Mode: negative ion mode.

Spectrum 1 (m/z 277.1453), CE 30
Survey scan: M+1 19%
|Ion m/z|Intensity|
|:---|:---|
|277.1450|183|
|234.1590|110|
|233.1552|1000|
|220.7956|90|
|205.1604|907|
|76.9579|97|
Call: C16H21O4-; most likely C16H22O4 as [M-H]-. No structure assigned. Observed at 4.9 min.
Peaks:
- 205.1604 C14H21O- loss of C2O3
- 233.1552 C15H21O2- loss of CO2
- 277.1450 C16H21O4- precursor
Ranked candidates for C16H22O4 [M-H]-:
- (2,4-ditert-butyl-6-formylphenyl) hydrogen carbonate, CC(C)(C)c1cc(C=O)c(OC(=O)O)c(C(C)(C)C)c1 15%
- alpha-Cehc, Cc1c(C)c2c(c(C)c1O)CCC(C)(CCC(=O)O)O2 6%
- 2-(3,5-dibutyl-4-hydroxyphenyl)-2-oxoacetic acid, CCCCc1cc(C(=O)C(=O)O)cc(CCCC)c1O 4%
- none of these 75%

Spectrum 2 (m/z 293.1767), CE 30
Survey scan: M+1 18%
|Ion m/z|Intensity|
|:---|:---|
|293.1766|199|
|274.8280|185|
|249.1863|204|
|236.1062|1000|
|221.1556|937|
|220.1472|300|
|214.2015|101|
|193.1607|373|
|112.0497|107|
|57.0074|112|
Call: Level 4: C17H25O4-. Observed at 4.9 min.
Peaks:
- 193.1607 C13H21O-
- 220.1472 C14H20O2-•
- 221.1556 C14H21O2- loss of C3H4O2
- 236.1062 C13H16O4-•
- 249.1863 C16H25O2- loss of CO2
- 293.1766 C17H25O4- precursor

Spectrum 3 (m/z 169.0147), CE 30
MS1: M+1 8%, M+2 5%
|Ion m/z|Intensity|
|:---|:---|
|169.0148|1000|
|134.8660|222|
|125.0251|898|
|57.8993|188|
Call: C7H5O5-; most likely C7H6O5 as [M-H]-. No structure assigned. Observed at 4.9 min.
Peaks:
- 125.0251 C6H5O3- loss of CO2
- 169.0148 C7H5O5- precursor
Ranked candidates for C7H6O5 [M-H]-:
- Phloroglucinol carboxylic acid, O=C(O)c1c(O)cc(O)cc1O 30%
- Gallic acid, O=C(O)c1cc(O)c(O)c(O)c1 10%
- none of these 60%

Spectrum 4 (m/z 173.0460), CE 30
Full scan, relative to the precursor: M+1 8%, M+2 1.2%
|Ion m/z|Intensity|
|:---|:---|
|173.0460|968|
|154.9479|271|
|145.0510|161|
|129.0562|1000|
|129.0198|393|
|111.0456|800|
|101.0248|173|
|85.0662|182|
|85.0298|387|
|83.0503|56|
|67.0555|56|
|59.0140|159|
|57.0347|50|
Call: C7H9O5-; most likely C7H10O5 as [M-H]-. No structure assigned. Observed at 5.1 min.
Peaks:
- 57.0347 C3H5O-
- 59.0140 C2H3O2-
- 67.0555 C5H7-
- 83.0503 C5H7O- loss of C2H2O4
- 85.0298 C4H5O2- loss of C3H4O3
- 85.0662 C5H9O- loss of C2O4
- 101.0248 C4H5O3- loss of C3H4O2
- 111.0456 C6H7O2- loss of CH2O3
- 129.0198 C5H5O4- loss of C2H4O
- 129.0562 C6H9O3- loss of CO2
- 145.0510 C6H9O4- loss of CO
- 173.0460 C7H9O5- precursor
Ranked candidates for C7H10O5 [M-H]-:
- 2-Oxoheptanedioic acid, O=C(O)CCCCC(=O)C(=O)O 30%
- C=C(C(=O)O)C(O)CCC(=O)O (in silico) 5%
- 2-(2-oxoethyl)pentanedioic acid, O=CCC(CCC(=O)O)C(=O)O 4%
- O=C(O)CCC1OC(=O)CC1O (in silico) 3%
- none of these 58%

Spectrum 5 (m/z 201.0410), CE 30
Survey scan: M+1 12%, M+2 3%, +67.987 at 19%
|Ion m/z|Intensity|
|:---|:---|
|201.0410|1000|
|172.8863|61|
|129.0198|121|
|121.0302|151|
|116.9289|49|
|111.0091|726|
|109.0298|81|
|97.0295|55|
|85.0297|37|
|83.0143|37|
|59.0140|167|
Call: The ion is C8H9O6-. Observed at 4.9 min.
Peaks:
- 59.0140 C2H3O2-
- 83.0143 C4H3O2-
- 85.0297 C4H5O2-
- 97.0295 C5H5O2-
- 109.0298 C6H5O2- loss of C2H4O4
- 111.0091 C5H3O3- loss of C3H6O3
- 121.0302 C7H5O2- loss of CH4O4
- 129.0198 C5H5O4- loss of C3H4O2
- 201.0410 C8H9O6- precursor

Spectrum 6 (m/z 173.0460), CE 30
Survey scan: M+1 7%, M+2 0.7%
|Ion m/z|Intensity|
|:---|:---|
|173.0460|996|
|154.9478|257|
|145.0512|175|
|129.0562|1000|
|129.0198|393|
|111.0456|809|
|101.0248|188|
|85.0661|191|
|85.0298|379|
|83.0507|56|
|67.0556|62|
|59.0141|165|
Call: C7H9O5-; most likely C7H10O5 as [M-H]-. No structure assigned. Observed at 4.9 min.
Peaks:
- 59.0141 C2H3O2-
- 67.0556 C5H7-
- 83.0507 C5H7O- loss of C2H2O4
- 85.0298 C4H5O2- loss of C3H4O3
- 85.0661 C5H9O- loss of C2O4
- 101.0248 C4H5O3- loss of C3H4O2
- 111.0456 C6H7O2- loss of CH2O3
- 129.0198 C5H5O4- loss of C2H4O
- 129.0562 C6H9O3- loss of CO2
- 145.0512 C6H9O4- loss of CO
- 173.0460 C7H9O5- precursor
Ranked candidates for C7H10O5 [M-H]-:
- 2-Oxoheptanedioic acid, O=C(O)CCCCC(=O)C(=O)O 30%
- C=C(C(=O)O)C(O)CCC(=O)O (in silico) 5%
- 2-(2-oxoethyl)pentanedioic acid, O=CCC(CCC(=O)O)C(=O)O 4%
- O=C(O)CCC1OC(=O)CC1O (in silico) 3%
- none of these 58%

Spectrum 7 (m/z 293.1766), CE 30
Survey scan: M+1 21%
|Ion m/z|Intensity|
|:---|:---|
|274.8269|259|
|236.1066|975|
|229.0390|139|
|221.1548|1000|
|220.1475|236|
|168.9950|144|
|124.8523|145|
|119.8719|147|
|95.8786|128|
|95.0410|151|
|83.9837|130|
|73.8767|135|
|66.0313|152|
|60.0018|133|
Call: The ion is C17H25O4-. Observed at 4.9 min.
Peaks:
- 220.1475 C14H20O2-•
- 221.1548 C14H21O2- loss of C3H4O2
- 236.1066 C13H16O4-•

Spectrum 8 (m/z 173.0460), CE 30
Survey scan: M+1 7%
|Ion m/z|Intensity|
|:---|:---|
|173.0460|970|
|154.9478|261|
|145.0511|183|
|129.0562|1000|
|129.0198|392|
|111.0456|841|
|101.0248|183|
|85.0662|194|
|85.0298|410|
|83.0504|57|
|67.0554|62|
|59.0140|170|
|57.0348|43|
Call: C7H9O5-; most likely C7H10O5 as [M-H]-. No structure assigned. Observed at 5.0 min.
Peaks:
- 57.0348 C3H5O-
- 59.0140 C2H3O2-
- 67.0554 C5H7-
- 83.0504 C5H7O- loss of C2H2O4
- 85.0298 C4H5O2- loss of C3H4O3
- 85.0662 C5H9O- loss of C2O4
- 101.0248 C4H5O3- loss of C3H4O2
- 111.0456 C6H7O2- loss of CH2O3
- 129.0198 C5H5O4- loss of C2H4O
- 129.0562 C6H9O3- loss of CO2
- 145.0511 C6H9O4- loss of CO
- 173.0460 C7H9O5- precursor
Ranked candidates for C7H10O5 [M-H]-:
- 2-Oxoheptanedioic acid, O=C(O)CCCCC(=O)C(=O)O 30%
- C=C(C(=O)O)C(O)CCC(=O)O (in silico) 5%
- 2-(2-oxoethyl)pentanedioic acid, O=CCC(CCC(=O)O)C(=O)O 4%
- O=C(O)CCC1OC(=O)CC1O (in silico) 3%
- none of these 58%

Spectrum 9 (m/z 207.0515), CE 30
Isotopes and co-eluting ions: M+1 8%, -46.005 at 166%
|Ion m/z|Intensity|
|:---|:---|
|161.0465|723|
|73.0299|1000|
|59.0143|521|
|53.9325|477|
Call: The ion is C7H11O7-. Observed at 4.8 min.
Peaks:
- 59.0143 C2H3O2-
- 73.0299 C3H5O2-
- 161.0465 C6H9O5- loss of CH2O2

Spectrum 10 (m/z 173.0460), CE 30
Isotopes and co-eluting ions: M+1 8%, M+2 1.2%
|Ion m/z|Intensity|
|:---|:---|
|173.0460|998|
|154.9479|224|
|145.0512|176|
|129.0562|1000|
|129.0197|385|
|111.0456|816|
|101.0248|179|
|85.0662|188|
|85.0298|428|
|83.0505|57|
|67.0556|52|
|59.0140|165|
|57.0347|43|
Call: C7H9O5-; most likely C7H10O5 as [M-H]-. No structure assigned. Observed at 4.9 min.
Peaks:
- 57.0347 C3H5O-
- 59.0140 C2H3O2-
- 67.0556 C5H7-
- 83.0505 C5H7O- loss of C2H2O4
- 85.0298 C4H5O2- loss of C3H4O3
- 85.0662 C5H9O- loss of C2O4
- 101.0248 C4H5O3- loss of C3H4O2
- 111.0456 C6H7O2- loss of CH2O3
- 129.0197 C5H5O4- loss of C2H4O
- 129.0562 C6H9O3- loss of CO2
- 145.0512 C6H9O4- loss of CO
- 173.0460 C7H9O5- precursor
Ranked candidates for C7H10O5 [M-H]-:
- 2-Oxoheptanedioic acid, O=C(O)CCCCC(=O)C(=O)O 30%
- C=C(C(=O)O)C(O)CCC(=O)O (in silico) 5%
- 2-(2-oxoethyl)pentanedioic acid, O=CCC(CCC(=O)O)C(=O)O 4%
- O=C(O)CCC1OC(=O)CC1O (in silico) 3%
- none of these 58%

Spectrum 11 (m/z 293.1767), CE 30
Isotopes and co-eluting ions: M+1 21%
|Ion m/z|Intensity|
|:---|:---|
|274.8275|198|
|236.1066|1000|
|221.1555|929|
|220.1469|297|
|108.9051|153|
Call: The ion is C17H25O4-. Likely class: Prenol lipids. Observed at 5.0 min.
Peaks:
- 220.1469 C14H20O2-•
- 221.1555 C14H21O2- loss of C3H4O2
- 236.1066 C13H16O4-•

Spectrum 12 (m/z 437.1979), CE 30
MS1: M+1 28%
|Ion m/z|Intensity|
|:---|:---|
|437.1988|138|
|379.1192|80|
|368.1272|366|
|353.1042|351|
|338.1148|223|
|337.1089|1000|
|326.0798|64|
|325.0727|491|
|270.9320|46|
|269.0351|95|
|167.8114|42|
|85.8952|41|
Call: C26H29O6-; most likely C26H30O6 as [M-H]-. No structure assigned. Observed at 5.1 min.
Peaks:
- 325.0727 C18H13O6-
- 337.1089 C20H17O5-
- 353.1042 C20H17O6- loss of C6H12
- 368.1272 C21H20O6-•
- 379.1192 C22H19O6- loss of C4H10
- 437.1988 C26H29O6- precursor
Ranked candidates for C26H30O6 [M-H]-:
- COC1Oc2ccc(CC=C(C)C)c(O)c2C(=O)c2c(O)cc(C)c(OCC=C(C)C)c21 21%
- none of these 79%

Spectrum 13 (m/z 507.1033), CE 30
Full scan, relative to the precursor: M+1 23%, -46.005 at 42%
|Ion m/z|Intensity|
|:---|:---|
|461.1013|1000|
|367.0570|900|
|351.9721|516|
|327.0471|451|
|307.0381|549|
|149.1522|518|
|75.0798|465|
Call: Unknown. Observed at 5.0 min.

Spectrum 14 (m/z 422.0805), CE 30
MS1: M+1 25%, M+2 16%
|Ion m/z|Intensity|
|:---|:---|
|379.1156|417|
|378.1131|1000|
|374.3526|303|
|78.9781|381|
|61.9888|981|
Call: No confident match or formula. Observed at 5.0 min.

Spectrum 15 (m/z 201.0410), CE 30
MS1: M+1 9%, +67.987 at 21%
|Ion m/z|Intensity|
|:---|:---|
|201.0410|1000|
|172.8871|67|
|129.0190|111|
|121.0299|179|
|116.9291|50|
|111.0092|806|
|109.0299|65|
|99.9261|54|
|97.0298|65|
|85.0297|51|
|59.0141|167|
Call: The ion is C8H9O6-. Observed at 5.0 min.
Peaks:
- 59.0141 C2H3O2-
- 85.0297 C4H5O2-
- 97.0298 C5H5O2-
- 109.0299 C6H5O2- loss of C2H4O4
- 111.0092 C5H3O3- loss of C3H6O3
- 121.0299 C7H5O2- loss of CH4O4
- 129.0190 C5H5O4- loss of C3H4O2
- 201.0410 C8H9O6- precursor

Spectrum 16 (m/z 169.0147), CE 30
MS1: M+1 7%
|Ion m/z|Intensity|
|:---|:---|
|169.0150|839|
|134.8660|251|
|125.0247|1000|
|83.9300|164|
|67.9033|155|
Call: C7H5O5-; most likely C7H6O5 as [M-H]-. No structure assigned. Observed at 4.8 min.
Peaks:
- 125.0247 C6H5O3- loss of CO2
- 169.0150 C7H5O5- precursor
Ranked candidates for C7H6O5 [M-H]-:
- 3,4-dihydroxy-5-oxocyclohexa-1,3-diene-1-carboxylic acid, O=C(O)C1=CC(O)=C(O)C(=O)C1 18%
- Phloroglucinol carboxylic acid, O=C(O)c1c(O)cc(O)cc1O 5%
- none of these 77%

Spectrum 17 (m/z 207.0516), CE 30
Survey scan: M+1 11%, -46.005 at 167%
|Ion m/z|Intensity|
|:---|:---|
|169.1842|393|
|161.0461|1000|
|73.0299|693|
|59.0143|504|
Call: The ion is C7H11O7-. Observed at 4.9 min.
Peaks:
- 59.0143 C2H3O2-
- 73.0299 C3H5O2-
- 161.0461 C6H9O5- loss of CH2O2

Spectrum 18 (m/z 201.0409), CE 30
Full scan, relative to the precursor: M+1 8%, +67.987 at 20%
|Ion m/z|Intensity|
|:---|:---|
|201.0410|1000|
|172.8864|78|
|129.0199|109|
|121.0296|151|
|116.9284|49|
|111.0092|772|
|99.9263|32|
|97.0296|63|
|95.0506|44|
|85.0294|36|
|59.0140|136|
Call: The ion is C8H9O6-. Observed at 4.9 min.
Peaks:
- 59.0140 C2H3O2-
- 85.0294 C4H5O2-
- 95.0506 C6H7O-
- 97.0296 C5H5O2-
- 111.0092 C5H3O3- loss of C3H6O3
- 121.0296 C7H5O2- loss of CH4O4
- 129.0199 C5H5O4- loss of C3H4O2
- 201.0410 C8H9O6- precursor

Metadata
Organism or sample type: Chryseobacterium timonianum
Instrument: Thermo Orbitrap Exploris 120
Material: sterilized milk culture
Strain: isolate C5
Treatment: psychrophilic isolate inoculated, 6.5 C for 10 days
Method: negative ion mode
Group: psychrophile
This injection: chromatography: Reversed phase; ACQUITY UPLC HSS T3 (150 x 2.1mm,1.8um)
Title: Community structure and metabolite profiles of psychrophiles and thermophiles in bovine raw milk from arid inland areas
